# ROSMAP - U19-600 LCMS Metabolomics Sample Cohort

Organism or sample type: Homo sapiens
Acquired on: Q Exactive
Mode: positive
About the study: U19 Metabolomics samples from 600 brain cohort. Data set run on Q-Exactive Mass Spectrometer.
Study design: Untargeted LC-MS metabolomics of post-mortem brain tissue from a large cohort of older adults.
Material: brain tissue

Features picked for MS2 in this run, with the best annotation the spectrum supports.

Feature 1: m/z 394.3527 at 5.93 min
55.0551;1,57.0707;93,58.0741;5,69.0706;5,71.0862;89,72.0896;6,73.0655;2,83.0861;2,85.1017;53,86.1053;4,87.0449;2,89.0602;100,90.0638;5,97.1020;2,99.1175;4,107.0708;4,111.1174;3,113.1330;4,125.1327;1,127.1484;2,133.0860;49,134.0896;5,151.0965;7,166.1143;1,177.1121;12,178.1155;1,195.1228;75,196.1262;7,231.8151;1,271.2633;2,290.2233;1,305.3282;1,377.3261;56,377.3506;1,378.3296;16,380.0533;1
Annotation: Likely formula C21H44O5 ([M+NH4]+, ion C21H48NO5+). Class: Organooxygen compounds.
Annotated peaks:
- 57.0707 C4H9+
- 69.0706 C5H9+
- 71.0862 C5H11+
- 85.1017 C6H13+
- 107.0708 C4H11O3+
- 151.0965 C6H15O4+
- 195.1228 C8H19O5+ (loss of C13H29N)
Candidates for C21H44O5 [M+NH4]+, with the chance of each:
- 2-[2-[2-(2-tridecoxyethoxy)ethoxy]ethoxy]ethanol, CCCCCCCCCCCCCOCCOCCOCCOCCO, p=0.30
- 2-[2-[2-[2-(11-methyldodecoxy)ethoxy]ethoxy]ethoxy]ethanol, CC(C)CCCCCCCCCCOCCOCCOCCOCCO, p=0.05
- something else, p=0.65

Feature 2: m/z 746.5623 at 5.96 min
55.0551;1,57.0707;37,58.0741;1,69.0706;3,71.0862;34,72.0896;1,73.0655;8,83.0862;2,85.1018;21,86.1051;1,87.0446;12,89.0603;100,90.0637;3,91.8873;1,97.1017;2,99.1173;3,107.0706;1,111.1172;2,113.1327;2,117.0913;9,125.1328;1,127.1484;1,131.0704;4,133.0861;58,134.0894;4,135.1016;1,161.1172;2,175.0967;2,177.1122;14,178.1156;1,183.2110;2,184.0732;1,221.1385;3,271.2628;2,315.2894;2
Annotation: Likely formula C37H76O13 ([M+NH4]+, ion C37H80NO13+). Class: Organooxygen compounds.
Annotated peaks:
- 57.0707 C4H9+
- 71.0862 C5H11+
- 73.0655 C4H9O+
- 85.1018 C6H13+
- 87.0446 C4H7O2+
- 89.0603 C4H9O2+
- 117.0913 C6H13O2+
- 131.0704 C6H11O3+
- 133.0861 C6H13O3+
- 177.1122 C8H17O4+
Candidates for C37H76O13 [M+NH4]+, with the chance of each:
- CCCCCCCCCCCCCOCCOCCOCCOCCOCCOCCOCCOCCOCCOCCOCCOCCO, p=0.30
- CC(C)CCCCCCCCCCOCCOCCOCCOCCOCCOCCOCCOCCOCCOCCOCCOCCO, p=0.06
- something else, p=0.64

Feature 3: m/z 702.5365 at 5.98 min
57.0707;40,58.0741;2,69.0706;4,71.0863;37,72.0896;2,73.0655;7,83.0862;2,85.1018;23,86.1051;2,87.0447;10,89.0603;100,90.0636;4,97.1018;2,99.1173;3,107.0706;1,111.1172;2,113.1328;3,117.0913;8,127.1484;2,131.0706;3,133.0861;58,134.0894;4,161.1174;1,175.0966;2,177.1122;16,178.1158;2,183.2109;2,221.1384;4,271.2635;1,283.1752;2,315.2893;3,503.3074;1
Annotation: Likely formula C35H72O12 ([M+NH4]+, ion C35H76NO12+).
Annotated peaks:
- 57.0707 C4H9+
- 71.0863 C5H11+
- 73.0655 C4H9O+
- 85.1018 C6H13+
- 87.0447 C4H7O2+
- 89.0603 C4H9O2+
- 117.0913 C6H13O2+
- 133.0861 C6H13O3+
- 177.1122 C8H17O4+
Candidates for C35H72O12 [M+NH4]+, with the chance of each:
- CCCCCCCCCCCCCOCCOCCOCCOCCOCCOCCOCCOCCOCCOCCOCCO, p=0.30
- CC(C)CCCCCCCCCCOCCOCCOCCOCCOCCOCCOCCOCCOCCOCCOCCO, p=0.08
- something else, p=0.62

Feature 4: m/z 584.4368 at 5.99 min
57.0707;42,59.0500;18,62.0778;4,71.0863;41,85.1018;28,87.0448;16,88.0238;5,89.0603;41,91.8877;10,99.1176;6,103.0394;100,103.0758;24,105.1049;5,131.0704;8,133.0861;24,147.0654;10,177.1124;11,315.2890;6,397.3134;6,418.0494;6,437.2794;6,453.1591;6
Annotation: Likely formula C29H58O10 ([M+NH4]+, ion C29H62NO10+). Class: Carboxylic acids and derivatives.
Annotated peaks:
- 57.0707 C4H9+
- 59.0500 C3H7O+
- 71.0863 C5H11+
- 85.1018 C6H13+
- 87.0448 C4H7O2+
- 89.0603 C4H9O2+
- 99.1176 C7H15+
- 103.0394 C4H7O3+
- 103.0758 C5H11O2+
- 131.0704 C6H11O3+
- 133.0861 C6H13O3+
- 147.0654 C6H11O4+
- 177.1124 C8H17O4+
Candidates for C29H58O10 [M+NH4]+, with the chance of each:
- CCCCCCCCCCCCCOCCOCCOCCOCCOCCOCCOCCOCC(=O)O, p=0.50
- something else, p=0.50

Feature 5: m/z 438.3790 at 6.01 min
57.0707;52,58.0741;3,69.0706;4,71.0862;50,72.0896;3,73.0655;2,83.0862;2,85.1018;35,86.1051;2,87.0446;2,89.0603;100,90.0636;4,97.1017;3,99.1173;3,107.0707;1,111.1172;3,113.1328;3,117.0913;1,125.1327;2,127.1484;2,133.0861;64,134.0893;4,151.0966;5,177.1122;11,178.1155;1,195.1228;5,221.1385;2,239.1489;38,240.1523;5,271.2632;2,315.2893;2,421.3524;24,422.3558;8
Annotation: Likely formula C23H48O6 ([M+NH4]+, ion C23H52NO6+). Class: Organooxygen compounds.
Annotated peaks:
- 57.0707 C4H9+
- 69.0706 C5H9+
- 71.0862 C5H11+
- 85.1018 C6H13+
- 151.0966 C6H15O4+
- 195.1228 C8H19O5+
- 239.1489 C10H23O6+ (loss of C13H29N)
Candidates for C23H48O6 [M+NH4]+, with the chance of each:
- 2-[2-[2-[2-(2-tridecoxyethoxy)ethoxy]ethoxy]ethoxy]ethanol, CCCCCCCCCCCCCOCCOCCOCCOCCOCCO, p=0.30
- something else, p=0.70

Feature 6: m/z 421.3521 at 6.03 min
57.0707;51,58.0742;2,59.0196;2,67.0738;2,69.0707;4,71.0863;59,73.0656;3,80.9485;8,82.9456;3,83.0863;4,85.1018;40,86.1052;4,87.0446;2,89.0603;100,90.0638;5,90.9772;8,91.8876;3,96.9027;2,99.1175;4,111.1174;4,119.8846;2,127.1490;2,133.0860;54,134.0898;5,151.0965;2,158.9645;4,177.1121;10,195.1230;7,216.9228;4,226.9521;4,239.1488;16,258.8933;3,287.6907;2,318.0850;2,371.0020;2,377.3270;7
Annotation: Likely formula C23H48O6 ([M+H]+, ion C23H49O6+).
Annotated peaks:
- 57.0707 C4H9+
- 71.0863 C5H11+
- 85.1018 C6H13+
- 111.1174 C8H15+
- 195.1230 C8H19O5+
- 239.1488 C10H23O6+ (loss of C13H26)
- 377.3270 C21H45O5+ (loss of C2H4O)
Candidates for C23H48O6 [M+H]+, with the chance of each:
- 2-[2-[2-[2-(2-tridecoxyethoxy)ethoxy]ethoxy]ethoxy]ethanol, CCCCCCCCCCCCCOCCOCCOCCOCCOCCO, p=0.48
- something else, p=0.52

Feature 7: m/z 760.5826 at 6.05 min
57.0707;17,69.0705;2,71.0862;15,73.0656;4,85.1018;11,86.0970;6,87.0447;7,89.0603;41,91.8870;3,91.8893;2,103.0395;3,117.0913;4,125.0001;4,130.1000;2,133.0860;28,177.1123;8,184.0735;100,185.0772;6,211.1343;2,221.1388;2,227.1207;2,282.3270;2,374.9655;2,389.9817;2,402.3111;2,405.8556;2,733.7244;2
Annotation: Level 3: PC 34:1 | C42H82NO8P | [M+H]+.
Annotated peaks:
- 57.0707 C4H9+
- 71.0862 C5H11+
- 73.0656 C4H9O+
- 85.1018 C6H13+
- 86.0970 C5H12N+
- 87.0447 C4H7O2+
- 125.0001 C2H6O4P+
- 184.0735 C5H15NO4P+

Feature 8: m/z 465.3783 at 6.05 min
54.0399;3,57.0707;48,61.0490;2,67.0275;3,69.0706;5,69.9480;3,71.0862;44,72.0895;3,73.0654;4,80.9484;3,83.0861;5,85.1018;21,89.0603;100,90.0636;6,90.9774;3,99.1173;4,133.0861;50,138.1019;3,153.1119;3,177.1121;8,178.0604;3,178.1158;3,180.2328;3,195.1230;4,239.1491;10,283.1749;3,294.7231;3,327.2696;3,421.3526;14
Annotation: Likely formula C25H52O7 ([M+H]+, ion C25H53O7+). Class: Organooxygen compounds.
Annotated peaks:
- 57.0707 C4H9+
- 69.0706 C5H9+
- 71.0862 C5H11+
- 83.0861 C6H11+
- 85.1018 C6H13+
- 195.1230 C8H19O5+
- 239.1491 C10H23O6+
- 421.3526 C23H49O6+ (loss of C2H4O)
Candidates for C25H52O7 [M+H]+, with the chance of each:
- CCCCCCCCCCCCCOCCOCCOCCOCCOCCOCCO, p=0.30
- CC(C)CCCCCCCCCCOCCOCCOCCOCCOCCOCCO, p=0.12
- something else, p=0.58

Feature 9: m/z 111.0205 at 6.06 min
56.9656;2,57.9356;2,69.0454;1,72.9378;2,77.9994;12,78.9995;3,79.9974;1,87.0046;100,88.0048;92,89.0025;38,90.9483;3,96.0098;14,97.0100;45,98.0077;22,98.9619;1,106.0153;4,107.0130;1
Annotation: No annotation.

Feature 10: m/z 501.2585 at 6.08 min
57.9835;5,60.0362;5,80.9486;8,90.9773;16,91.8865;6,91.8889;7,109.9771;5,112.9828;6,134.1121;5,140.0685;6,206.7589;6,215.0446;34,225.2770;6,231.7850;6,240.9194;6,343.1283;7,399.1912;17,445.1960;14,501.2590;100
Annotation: Unknown.

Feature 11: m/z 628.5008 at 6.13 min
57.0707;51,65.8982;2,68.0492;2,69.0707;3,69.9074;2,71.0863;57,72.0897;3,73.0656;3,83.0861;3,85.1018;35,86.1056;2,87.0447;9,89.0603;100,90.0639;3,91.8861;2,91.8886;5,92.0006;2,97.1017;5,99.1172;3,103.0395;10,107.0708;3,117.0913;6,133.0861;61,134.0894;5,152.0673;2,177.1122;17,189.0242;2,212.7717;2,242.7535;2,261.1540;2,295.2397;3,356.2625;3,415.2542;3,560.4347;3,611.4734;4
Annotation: Likely formula C32H66O10 ([M+NH4]+, ion C32H70NO10+). Class: Organooxygen compounds.
Annotated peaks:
- 57.0707 C4H9+
- 71.0863 C5H11+
- 85.1018 C6H13+
- 87.0447 C4H7O2+
- 89.0603 C4H9O2+
- 97.1017 C7H13+
- 103.0395 C4H7O3+
- 117.0913 C6H13O2+
- 133.0861 C6H13O3+
- 177.1122 C8H17O4+
- 611.4734 C32H67O10+ (loss of NH3)
Candidates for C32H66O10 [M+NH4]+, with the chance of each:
- CCCCCCCCCCCCCCOCCOCCOCCOCCOCCOCCOCCOCCOCCO, p=0.50
- something else, p=0.50

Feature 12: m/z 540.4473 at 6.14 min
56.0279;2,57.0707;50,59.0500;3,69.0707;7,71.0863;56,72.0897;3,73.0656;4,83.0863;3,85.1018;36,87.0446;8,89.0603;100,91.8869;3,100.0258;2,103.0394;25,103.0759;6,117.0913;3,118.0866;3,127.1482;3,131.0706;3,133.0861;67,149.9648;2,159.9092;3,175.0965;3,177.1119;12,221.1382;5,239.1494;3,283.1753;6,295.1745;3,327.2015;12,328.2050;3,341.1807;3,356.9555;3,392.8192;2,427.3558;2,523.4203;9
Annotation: Likely formula C28H58O8 ([M+NH4]+, ion C28H62NO8+). Class: Organooxygen compounds.
Annotated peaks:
- 57.0707 C4H9+
- 69.0707 C5H9+
- 71.0863 C5H11+
- 73.0656 C4H9O+
- 85.1018 C6H13+
- 87.0446 C4H7O2+
- 103.0394 C4H7O3+
- 103.0759 C5H11O2+
- 283.1753 C12H27O7+
Candidates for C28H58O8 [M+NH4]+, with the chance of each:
- CCCCCCCCCCCCCCOCCOCCOCCOCCOCCOCCOCCO, p=0.48
- something else, p=0.52

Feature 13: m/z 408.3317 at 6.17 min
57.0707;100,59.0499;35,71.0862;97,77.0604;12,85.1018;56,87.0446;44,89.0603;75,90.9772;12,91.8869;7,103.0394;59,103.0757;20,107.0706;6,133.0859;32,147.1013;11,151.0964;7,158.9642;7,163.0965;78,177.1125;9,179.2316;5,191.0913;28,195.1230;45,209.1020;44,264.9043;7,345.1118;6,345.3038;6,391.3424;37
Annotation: Likely formula C21H42O6 ([M+NH4]+, ion C21H46NO6+). Class: Carboxylic acids and derivatives.
Annotated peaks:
- 57.0707 C4H9+
- 59.0499 C3H7O+
- 71.0862 C5H11+
- 77.0604 C3H9O2+
- 85.1018 C6H13+
- 87.0446 C4H7O2+
- 103.0394 C4H7O3+
- 103.0757 C5H11O2+
- 107.0706 C4H11O3+
- 147.1013 C7H15O3+
- 151.0964 C6H15O4+
- 163.0965 C7H15O4+
- 191.0913 C8H15O5+
- 195.1230 C8H19O5+
- 209.1020 C8H17O6+ (loss of C13H29N)
Candidates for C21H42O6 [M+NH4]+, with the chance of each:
- 2-[2-[2-(2-tridecoxyethoxy)ethoxy]ethoxy]acetic acid, CCCCCCCCCCCCCOCCOCCOCCOCC(=O)O, p=0.30
- something else, p=0.70

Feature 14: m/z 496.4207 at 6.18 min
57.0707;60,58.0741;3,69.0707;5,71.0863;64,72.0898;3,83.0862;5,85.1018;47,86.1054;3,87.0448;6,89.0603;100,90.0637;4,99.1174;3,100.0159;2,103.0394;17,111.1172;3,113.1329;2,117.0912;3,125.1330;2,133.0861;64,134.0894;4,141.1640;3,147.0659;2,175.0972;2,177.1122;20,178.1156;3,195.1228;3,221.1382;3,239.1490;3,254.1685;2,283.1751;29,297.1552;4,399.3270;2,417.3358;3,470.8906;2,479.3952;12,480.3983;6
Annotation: Likely formula C26H54O7 ([M+NH4]+, ion C26H58NO7+). Class: Organooxygen compounds.
Annotated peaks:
- 57.0707 C4H9+
- 69.0707 C5H9+
- 71.0863 C5H11+
- 83.0862 C6H11+
- 85.1018 C6H13+
- 87.0448 C4H7O2+
- 103.0394 C4H7O3+
- 283.1751 C12H27O7+
- 479.3952 C26H55O7+ (loss of NH3)
Candidates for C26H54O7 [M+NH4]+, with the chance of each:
- 3,6,9,12,15,18-Hexaoxadotriacontan-1-ol, CCCCCCCCCCCCCCOCCOCCOCCOCCOCCOCCO, p=0.48
- something else, p=0.52

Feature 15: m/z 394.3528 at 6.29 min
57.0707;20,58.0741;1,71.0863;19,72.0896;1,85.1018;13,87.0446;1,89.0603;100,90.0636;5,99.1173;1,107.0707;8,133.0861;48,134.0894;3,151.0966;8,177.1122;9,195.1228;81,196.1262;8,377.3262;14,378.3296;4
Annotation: Likely formula C21H44O5 ([M+NH4]+, ion C21H48NO5+). Class: Organooxygen compounds.
Annotated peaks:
- 57.0707 C4H9+
- 71.0863 C5H11+
- 85.1018 C6H13+
- 107.0707 C4H11O3+
- 151.0966 C6H15O4+
- 195.1228 C8H19O5+ (loss of C13H29N)
Candidates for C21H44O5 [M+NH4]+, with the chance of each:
- 2-[2-[2-(2-tridecoxyethoxy)ethoxy]ethoxy]ethanol, CCCCCCCCCCCCCOCCOCCOCCOCCO, p=0.30
- 2-[2-[2-[2-(11-methyldodecoxy)ethoxy]ethoxy]ethoxy]ethanol, CC(C)CCCCCCCCCCOCCOCCOCCOCCO, p=0.05
- something else, p=0.65

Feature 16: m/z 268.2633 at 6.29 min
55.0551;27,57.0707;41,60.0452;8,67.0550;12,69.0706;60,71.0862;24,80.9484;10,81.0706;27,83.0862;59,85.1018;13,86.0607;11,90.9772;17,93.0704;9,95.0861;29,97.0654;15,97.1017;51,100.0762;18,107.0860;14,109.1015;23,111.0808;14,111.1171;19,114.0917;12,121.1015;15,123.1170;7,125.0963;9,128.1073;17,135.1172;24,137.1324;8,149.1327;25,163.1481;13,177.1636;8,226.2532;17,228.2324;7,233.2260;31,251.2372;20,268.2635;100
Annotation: The ion is C17H34NO+.
Annotated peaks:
- 55.0551 C4H7+
- 57.0707 C4H9+
- 60.0452 C2H6NO+
- 67.0550 C5H7+
- 69.0706 C5H9+ (loss of C12H25NO)
- 71.0862 C5H11+ (loss of C12H23NO)
- 81.0706 C6H9+ (loss of C11H25NO)
- 83.0862 C6H11+ (loss of C11H23NO)
- 85.1018 C6H13+ (loss of C11H21NO)
- 86.0607 C4H8NO+ (loss of C13H26)
- 93.0704 C7H9+ (loss of C10H25NO)
- 95.0861 C7H11+ (loss of C10H23NO)
- 97.0654 C6H9O+ (loss of C11H25N)
- 97.1017 C7H13+ (loss of C10H21NO)
- 100.0762 C5H10NO+ (loss of C12H24)
- 107.0860 C8H11+ (loss of C9H23NO)
- 109.1015 C8H13+ (loss of C9H21NO)
- 111.0808 C7H11O+ (loss of C10H23N)
- 111.1171 C8H15+ (loss of C9H19NO)
- 114.0917 C6H12NO+ (loss of C11H22)
- 121.1015 C9H13+ (loss of C8H21NO)
- 123.1170 C9H15+ (loss of C8H19NO)
- 125.0963 C8H13O+ (loss of C9H21N)
- 128.1073 C7H14NO+ (loss of C10H20)
- 135.1172 C10H15+ (loss of C7H19NO)
- 137.1324 C10H17+ (loss of C7H17NO)
- 226.2532 C15H32N+ (loss of C2H2O)
- 228.2324 C14H30NO+ (loss of C3H4)
- 251.2372 C17H31O+ (loss of NH3)
- 268.2635 precursor

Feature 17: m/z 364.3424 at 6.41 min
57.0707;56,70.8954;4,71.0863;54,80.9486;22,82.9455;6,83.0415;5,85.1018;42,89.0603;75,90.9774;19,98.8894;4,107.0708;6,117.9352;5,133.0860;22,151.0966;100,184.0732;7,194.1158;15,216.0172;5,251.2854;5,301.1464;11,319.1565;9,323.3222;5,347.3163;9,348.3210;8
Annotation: Likely formula C20H42O4 ([M+NH4]+, ion C20H46NO4+). Class: Organooxygen compounds.
Annotated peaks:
- 57.0707 C4H9+
- 71.0863 C5H11+
- 85.1018 C6H13+
- 107.0708 C4H11O3+
- 151.0966 C6H15O4+
- 347.3163 C20H43O4+ (loss of NH3)
Candidates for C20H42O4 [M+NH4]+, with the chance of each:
- 2-[2-(2-tetradecoxyethoxy)ethoxy]ethanol, CCCCCCCCCCCCCCOCCOCCOCCO, p=0.44
- something else, p=0.56

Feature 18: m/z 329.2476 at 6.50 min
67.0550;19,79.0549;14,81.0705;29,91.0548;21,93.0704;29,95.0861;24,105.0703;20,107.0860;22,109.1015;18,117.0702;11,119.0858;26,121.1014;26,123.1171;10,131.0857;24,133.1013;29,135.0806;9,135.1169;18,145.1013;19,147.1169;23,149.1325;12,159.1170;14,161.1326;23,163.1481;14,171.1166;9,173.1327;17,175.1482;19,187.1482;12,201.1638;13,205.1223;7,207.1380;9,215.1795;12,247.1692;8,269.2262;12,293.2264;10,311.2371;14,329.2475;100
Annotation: The ion is C22H33O2+. Class: Fatty Acyls.
Annotated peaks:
- 67.0550 C5H7+
- 79.0549 C6H7+
- 81.0705 C6H9+
- 91.0548 C7H7+
- 93.0704 C7H9+
- 95.0861 C7H11+
- 105.0703 C8H9+
- 107.0860 C8H11+
- 109.1015 C8H13+
- 117.0702 C9H9+
- 119.0858 C9H11+
- 121.1014 C9H13+
- 123.1171 C9H15+
- 131.0857 C10H11+ (loss of C12H22O2)
- 133.1013 C10H13+ (loss of C12H20O2)
- 135.0806 C9H11O+ (loss of C13H22O)
- 135.1169 C10H15+ (loss of C12H18O2)
- 145.1013 C11H13+ (loss of C11H20O2)
- 147.1169 C11H15+ (loss of C11H18O2)
- 149.1325 C11H17+ (loss of C11H16O2)
- 159.1170 C12H15+ (loss of C10H18O2)
- 161.1326 C12H17+ (loss of C10H16O2)
- 163.1481 C12H19+ (loss of C10H14O2)
- 171.1166 C13H15+ (loss of C9H18O2)
- 173.1327 C13H17+ (loss of C9H16O2)
- 175.1482 C13H19+ (loss of C9H14O2)
- 187.1482 C14H19+ (loss of C8H14O2)
- 201.1638 C15H21+ (loss of C7H12O2)
- 205.1223 C13H17O2+ (loss of C9H16)
- 207.1380 C13H19O2+ (loss of C9H14)
- 215.1795 C16H23+ (loss of C6H10O2)
- 247.1692 C16H23O2+ (loss of C6H10)
- 293.2264 C22H29+ (loss of 2 H2O)
- 311.2371 C22H31O+ (loss of H2O)
- 329.2475 precursor
